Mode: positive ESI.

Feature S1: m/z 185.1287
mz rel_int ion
84.045 7 C4H6NO+
84.081 10 C5H10N+
84.960 8
86.096 21 C5H12N+ (C4H5NO2 lost)
102.091 100 C5H12NO+ (C4H5NO lost)
103.095 5
138.092 19 C8H12NO+ (CH5NO lost)
138.127 8
139.124 21 C8H15N2+ (CH2O2 lost)
140.071 19 C7H10NO2+ (C2H7N lost)
166.086 7
166.098 6
168.103 7 C9H14NO2+ (NH3 lost)
185.128 23 C9H17N2O2+ (precursor)
Assignment: Ion formula C9H17N2O2+; adduct and structure open. Likely class: Carboxylic acids and derivatives. Estimated probability 1.00. Eluted at 33 s.

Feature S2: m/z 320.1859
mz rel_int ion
76.972 2
86.069 2
230.154 5 C15H20NO+ (C3H6O3 lost)
235.921 2
239.071 12
274.180 5 C17H24NO2+ (CH2O2 lost)
302.176 100 C18H24NO3+ (H2O lost)
303.179 8
320.187 73 C18H26NO4+ (precursor)
Assignment: Ion formula C18H26NO4+; adduct and structure open. Estimated probability 0.98. Eluted at 200 s.
Possible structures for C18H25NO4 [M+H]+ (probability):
- 13% CC1=CC2(CCCCN3C(C4CC(C)C(=O)O4)CCC32)OC1=O
- 87% not listed

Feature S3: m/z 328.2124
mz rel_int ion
55.055 9 C4H7+
81.070 7 C6H9+
97.065 8 C6H9O+
98.060 7 C5H8NO+
100.076 18 C5H10NO+
101.060 19 C5H9O2+
116.071 11 C5H10NO2+
123.044 6 C7H7O2+
156.102 6 C8H14NO2+
210.151 7
265.086 13
284.185 15 C15H26NO4+ (C2H4O lost)
310.203 10 C17H28NO4+ (H2O lost)
328.213 100 C17H30NO5+ (precursor)
Assignment: Tentative composition C17H30NO5+. Estimated probability 0.51. Eluted at 166 s.

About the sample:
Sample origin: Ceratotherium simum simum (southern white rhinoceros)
Acquired on: Q Exactive
Study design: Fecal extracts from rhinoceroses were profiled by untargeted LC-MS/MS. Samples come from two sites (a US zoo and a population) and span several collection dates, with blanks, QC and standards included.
Material: feces
Extract: methanol-water (1:1)
Setting: zoo
Sex: female
Latitude and longitude as deposited: 32.88 N, 117.23 W
Health: healthy
Method: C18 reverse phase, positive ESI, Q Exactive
Project: SD Zoo - Rhino fecal samples 2019
Repository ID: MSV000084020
